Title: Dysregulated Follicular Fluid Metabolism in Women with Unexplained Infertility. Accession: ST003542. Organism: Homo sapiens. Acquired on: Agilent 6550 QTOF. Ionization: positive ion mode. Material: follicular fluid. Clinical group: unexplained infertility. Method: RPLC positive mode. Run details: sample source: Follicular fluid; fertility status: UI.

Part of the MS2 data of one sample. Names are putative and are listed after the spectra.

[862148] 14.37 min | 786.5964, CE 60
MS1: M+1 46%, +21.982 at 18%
184.0721 <100>[C5H15NO4P+] 124.9993 <16>[C2H6O4P+]
166.0609 <4>[C5H13NO3P+] 111.1165 <2>
135.1145 <2> 104.1068 <2>
185.0739 <2> 175.1429 <1>
121.1002 <1> 151.1087 <1>
662.5084 <1> 164.9173 <1>
240.1407 <1>
[864692] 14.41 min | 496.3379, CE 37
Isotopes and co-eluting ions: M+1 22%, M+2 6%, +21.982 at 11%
184.0727 <100>[C5H15NO4P+] 104.1063 <64>[C5H14NO+]
494.5619 <25> 124.9983 <16>[C2H6O4P+]
270.3122 <7> 185.0784 <6>
104.0218 <6> 158.1521 <4>[C9H20NO+]
179.1028 <4> 162.0497 <4>
284.8473 <4> 169.0966 <4>
149.0190 <4> 178.0775 <3>
126.0013 <3> 166.0596 <3>
384.1378 <3> 310.7840 <3>
147.1198 <3> 281.7974 <3>
368.7970 <3> 494.3121 <3>
[867885] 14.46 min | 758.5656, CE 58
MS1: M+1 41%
184.0720 <100>[C5H15NO4P+] 124.9990 <24>[C2H6O4P+]
313.2697 <4> 459.3784 <3>
165.1602 <3> 141.0541 <2>
149.0907 <2> 189.0655 <2>
156.0981 <2> 166.0644 <2>
104.1023 <1> 135.0760 <1>
322.3462 <1> 338.3019 <1>
418.6656 <1> 427.1826 <1>
[872252] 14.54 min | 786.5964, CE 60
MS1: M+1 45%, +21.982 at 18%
184.0720 <100>[C5H15NO4P+] 124.9985 <11>[C2H6O4P+]
185.0769 <2> 125.0962 <1>
111.0807 <1>
[875143] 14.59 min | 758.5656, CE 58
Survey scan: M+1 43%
184.0718 <100>[C5H15NO4P+] 124.9982 <12>[C2H6O4P+]
640.2009 <3> 290.8893 <2>
125.0960 <2> 586.2769 <2>
119.0857 <1> 109.1001 <1>
350.7450 <1> 365.2142 <1>
351.6857 <1>
[879106] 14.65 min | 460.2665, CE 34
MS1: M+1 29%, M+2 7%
119.0846 <100>[C9H11+] 107.0840 <46>[C8H11+]
135.0806 <34>[C9H11O+] 136.0840 <10>
120.0877 <9> 315.1948 <9>[C20H27O3+]
164.9269 <8> 103.0357 <8>
108.0877 <8> 111.0798 <8>[C7H11O+]
458.3500 <7> 147.0638 <7>[C6H11O4+]
128.0724 <5> 184.0755 <4>[C12H10NO+]
103.0512 <4> 165.0874 <4>
441.1741 <4> 100.9897 <4>
393.1977 <4> 327.0337 <4>
211.1476 <3> 151.0574 <3>
[884560] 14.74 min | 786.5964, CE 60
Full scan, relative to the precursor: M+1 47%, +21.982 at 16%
184.0718 <100>[C5H15NO4P+] 124.9992 <25>[C2H6O4P+]
185.0753 <5> 166.0636 <4>[C12H8N+]
162.0456 <3> 126.0001 <3>
104.1079 <2> 264.2653 <2>
505.9467 <2> 223.9285 <1>
352.7436 <1> 186.0755 <1>
[887380] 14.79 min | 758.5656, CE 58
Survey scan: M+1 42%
184.0721 <100>[C5H15NO4P+] 124.9989 <16>[C2H6O4P+]
125.0945 <4>[C8H13O+] 109.1001 <4>
157.1006 <3> 324.2120 <3>
122.0953 <3> 487.6654 <3>
280.8909 <2> 282.2773 <2>
200.8563 <2> 313.2570 <2>
256.1637 <2> 147.1155 <2>
246.1905 <2>
[891784] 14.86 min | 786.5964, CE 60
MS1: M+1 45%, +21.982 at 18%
184.0715 <100>[C5H15NO4P+] 124.9989 <29>[C2H6O4P+]
185.0769 <4> 166.0601 <4>
104.1059 <3> 121.0651 <2>
201.1627 <1> 192.0992 <1>
227.1213 <1> 452.8569 <1>
260.9797 <1>
[899226] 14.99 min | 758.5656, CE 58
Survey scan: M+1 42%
184.0720 <100>[C5H15NO4P+] 124.9986 <18>[C2H6O4P+]
135.1165 <4> 114.0886 <4>
370.7180 <3> 166.0608 <3>
121.1012 <3> 147.1155 <3>
541.2445 <2> 420.6570 <2>
407.0189 <2> 241.0591 <2>
756.4734 <1> 184.1370 <1>
133.0639 <1> 346.7996 <1>
[899708] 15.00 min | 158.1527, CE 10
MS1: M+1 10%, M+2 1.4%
158.1529 <100>[precursor] 102.0904 <47>[C5H12NO+ (C4H8 lost)]
116.1047 <6> 141.0502 <3>
142.0778 <1> 113.0693 <1>
[906893] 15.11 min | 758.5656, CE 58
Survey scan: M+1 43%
184.0721 <100>[C5H15NO4P+] 125.0002 <14>
185.0722 <5> 104.1057 <4>[C5H14NO+]
125.0930 <4> 166.0597 <3>
252.2272 <2> 355.8097 <2>
755.5541 <2> 233.0699 <2>
209.1591 <2> 419.2906 <1>
560.1306 <1> 314.7628 <1>
264.2681 <1> 739.5778 <1>
[913231] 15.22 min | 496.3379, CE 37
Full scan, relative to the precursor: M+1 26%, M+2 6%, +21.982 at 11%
184.0717 <100>[C5H15NO4P+] 104.1066 <63>[C5H14NO+]
494.5616 <26> 124.9983 <13>[C2H6O4P+]
104.0236 <11> 166.0607 <10>[C9H10O3+•]
270.3124 <9> 271.3151 <8>
185.0749 <6> 111.0432 <5>[C6H7O2+]
149.0221 <5>[C8H5O3+] 120.0799 <5>[C8H10N+]
126.0886 <4> 232.0716 <4>
187.0209 <4> 140.0355 <3>
149.1310 <3> 226.2119 <3>
127.1100 <3> 105.1104 <3>
259.2386 <3> 268.2993 <3>
[915995] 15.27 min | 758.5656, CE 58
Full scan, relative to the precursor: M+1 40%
184.0717 <100>[C5H15NO4P+] 125.0000 <9>[C2H6O4P+]
204.0754 <4> 227.1850 <3>
135.0762 <3> 283.2597 <3>
185.0771 <3> 276.9412 <3>
166.0597 <2> 105.1104 <1>
294.7763 <1>
[921330] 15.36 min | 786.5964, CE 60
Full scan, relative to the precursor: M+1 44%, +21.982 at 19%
184.0719 <100>[C5H15NO4P+] 124.9991 <19>[C2H6O4P+]
185.0762 <10> 104.1066 <4>[C5H14NO+]
369.7074 <2> 166.0626 <2>
147.1155 <1> 739.7571 <1>
186.0749 <1>
[923771] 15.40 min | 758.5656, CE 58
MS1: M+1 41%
184.0722 <100>[C5H15NO4P+] 124.9990 <22>[C2H6O4P+]
104.1066 <6>[C5H14NO+] 109.0999 <3>
424.6750 <3> 111.1144 <2>
651.9968 <2> 184.1419 <2>
371.7461 <2> 481.2485 <2>
264.2632 <2> 445.2709 <2>
124.1183 <1> 423.2314 <1>
221.1273 <1> 517.2109 <1>
117.0687 <1> 398.7420 <1>
[932447] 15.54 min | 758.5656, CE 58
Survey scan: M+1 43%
184.0721 <100>[C5H15NO4P+] 124.9970 <4>
185.0744 <4> 183.0988 <3>
227.1944 <3> 136.0741 <2>
234.0703 <2> 154.1203 <2>
135.1165 <2> 266.7727 <2>
104.1059 <2> 233.0647 <2>
166.0597 <2> 482.2217 <2>
250.8020 <1> 192.1088 <1>
429.0332 <1>
[940473] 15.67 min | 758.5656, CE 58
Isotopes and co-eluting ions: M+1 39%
184.0719 <100>[C5H15NO4P+] 124.9977 <11>
104.1054 <9>[C5H14NO+] 180.9002 <3>
166.0597 <3> 157.0835 <3>
196.8649 <2> 174.0661 <2>
134.0901 <2> 207.0633 <2>
280.2622 <2> 422.8589 <2>
426.3336 <2> 135.1165 <2>
129.0952 <2> 604.5862 <1>
403.1795 <1> 682.4854 <1>
247.1258 <1> 309.1836 <1>
128.1054 <1> 276.7853 <1>
[945232] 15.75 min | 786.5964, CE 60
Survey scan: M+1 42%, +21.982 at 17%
184.0716 <100>[C5H15NO4P+] 124.9990 <25>[C2H6O4P+]
185.0745 <4> 166.0635 <4>
104.1060 <2> 186.0755 <2>
147.9832 <2> 247.2010 <2>
313.2707 <2> 109.1001 <2>
186.0987 <1> 213.1203 <1>
312.7458 <1> 114.0890 <1>
268.7723 <1>
[948654] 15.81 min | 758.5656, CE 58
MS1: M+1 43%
184.0718 <100>[C5H15NO4P+] 124.9985 <20>[C2H6O4P+]
125.0932 <5> 109.1001 <4>
159.1149 <4> 252.7970 <4>
268.7875 <3> 172.1005 <3>
139.0472 <3> 251.0591 <3>
196.1313 <3> 100.0762 <3>
360.7034 <2> 128.0699 <2>
163.1443 <2> 143.1409 <2>
248.8039 <2> 116.8916 <2>
618.2734 <1> 104.1059 <1>
352.7436 <1>
[951606] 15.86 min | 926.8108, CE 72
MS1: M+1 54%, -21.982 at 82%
163.0101 <100> 104.1063 <65>
198.8576 <63> 135.1161 <60>[C10H15+]
169.0598 <44> 331.2043 <41>[C24H27O+]
683.6140 <33>[C42H83O6+] 261.2162 <29>
273.8728 <19> 232.0771 <18>
266.2754 <17> 411.9015 <12>
244.0204 <12> 602.3957 <6>
[956986] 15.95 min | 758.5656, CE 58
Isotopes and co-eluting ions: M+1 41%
184.0721 <100>[C5H15NO4P+] 124.9992 <18>[C2H6O4P+]
166.0605 <6> 123.1136 <6>
382.3450 <4>[C27H44N+] 165.0852 <4>
116.0560 <3> 109.1001 <3>
104.1059 <2> 313.2693 <2>
169.0864 <2> 332.9088 <2>
225.0478 <2> 250.1641 <2>
138.9062 <1> 148.0675 <1>
268.7787 <1> 208.0316 <1>
[957609] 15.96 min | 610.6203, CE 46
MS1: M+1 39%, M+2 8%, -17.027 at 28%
282.2767 <100>[C18H36NO+] 310.3084 <81>[C20H40NO+]
281.2933 <13>[C18H37N2+] 309.3247 <9>[C20H41N2+]
327.3298 <4> 283.2778 <4>
135.0803 <3> 200.0990 <3>
195.0647 <3> 130.0664 <2>
398.2137 <2> 123.1135 <2>
250.2455 <2> 441.2016 <2>
349.1490 <2> 104.1059 <2>
243.2322 <1> 336.1524 <1>
365.1805 <1> 277.0750 <1>
436.0952 <1> 143.0844 <1>
[960893] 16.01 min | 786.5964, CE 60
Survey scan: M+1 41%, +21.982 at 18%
184.0717 <100>[C5H15NO4P+] 124.9987 <19>[C2H6O4P+]
185.0758 <6> 186.0772 <3>
161.1287 <2> 297.2968 <2>
166.0597 <2> 259.0815 <2>
453.1978 <1> 104.1064 <1>
127.0747 <1> 376.7447 <1>
113.1307 <1> 202.1154 <1>
146.9804 <1>
[962971] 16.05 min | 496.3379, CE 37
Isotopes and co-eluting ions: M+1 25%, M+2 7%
184.0721 <100>[C5H15NO4P+] 104.1065 <52>[C5H14NO+]
494.5614 <29> 124.9987 <12>[C2H6O4P+]
166.0594 <7> 163.0127 <6>
494.2069 <5> 104.0212 <4>
105.0532 <4> 105.1106 <3>
136.9965 <3> 280.8307 <3>
105.0343 <3> 101.0584 <3>
283.2543 <3> 313.2715 <3>
111.0808 <3> 151.0745 <3>
271.1420 <3> 158.1507 <3>
401.1030 <3> 134.1043 <3>

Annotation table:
862148 (786.5964): Level 3: PC 36:2 | C44H84NO8P | [M+H]+.
864692 (496.3379): [M+H]+ of LPC 16:0, C24H50NO7P (rule-based lipid annotation).
867885 (758.5656): Lipid: PC 34:2 (C42H80NO8P, [M+H]+).
872252 (786.5964): Lipid: PC 36:2 (C44H84NO8P, [M+H]+). Sum composition; the individual chains are not resolved.
875143 (758.5656): PC 34:2, C42H80NO8P, [M+H]+; phosphatidylcholine by its class-specific fragments. Only the total of carbons and double bonds is known.
879106 (460.2665): The ion is C26H38NO6+. Confidence 0.95.
884560 (786.5964): PC 36:2, C44H84NO8P, [M+H]+; phosphatidylcholine by its class-specific fragments. Only the total of carbons and double bonds is known.
887380 (758.5656): Lipid: PC 34:2 (C42H80NO8P, [M+H]+). Only the total of carbons and double bonds is known.
891784 (786.5964): Fragments are those of a phosphatidylcholine. Mass fits PC 36:2, C44H84NO8P, as [M+H]+. Only the total of carbons and double bonds is known.
899226 (758.5656): Fragments are those of a phosphatidylcholine. Mass fits PC 34:2, C42H80NO8P, as [M+H]+. Only the total of carbons and double bonds is known.
899708 (158.1527): The ion is C9H20NO+.
906893 (758.5656): Level 3: PC 34:2 | C42H80NO8P | [M+H]+. Only the total of carbons and double bonds is known.
913231 (496.3379): [M+H]+ of LPC 16:0, C24H50NO7P (rule-based lipid annotation).
915995 (758.5656): Lipid: PC 34:2 (C42H80NO8P, [M+H]+). Sum composition; the individual chains are not resolved.
921330 (786.5964): [M+H]+ of PC 36:2, C44H84NO8P (rule-based lipid annotation). Only the total of carbons and double bonds is known.
923771 (758.5656): phosphatidylcholine; PC 34:2; C42H80NO8P; [M+H]+.
932447 (758.5656): Level 3: PC 34:2 | C42H80NO8P | [M+H]+. Only the total of carbons and double bonds is known.
940473 (758.5656): [M+H]+ of PC 34:2, C42H80NO8P (rule-based lipid annotation).
945232 (786.5964): Lipid: PC 36:2 (C44H84NO8P, [M+H]+). Sum composition; the individual chains are not resolved.
948654 (758.5656): PC 34:2, C42H80NO8P, [M+H]+; phosphatidylcholine by its class-specific fragments.
951606 (926.8108): The ion is C59H108NO6+. Confidence 0.96.
956986 (758.5656): [M+H]+ of PC 34:2, C42H80NO8P (rule-based lipid annotation).
957609 (610.6203): The ion is C38H80N3O2+. Another ion of the same compound would help confirm this. Confidence 0.95.
960893 (786.5964): PC 36:2, C44H84NO8P, [M+H]+; phosphatidylcholine by its class-specific fragments.
962971 (496.3379): Lipid: LPC 16:0 (C24H50NO7P, [M+H]+). The spectrum gives chain length, not branching or attachment site.
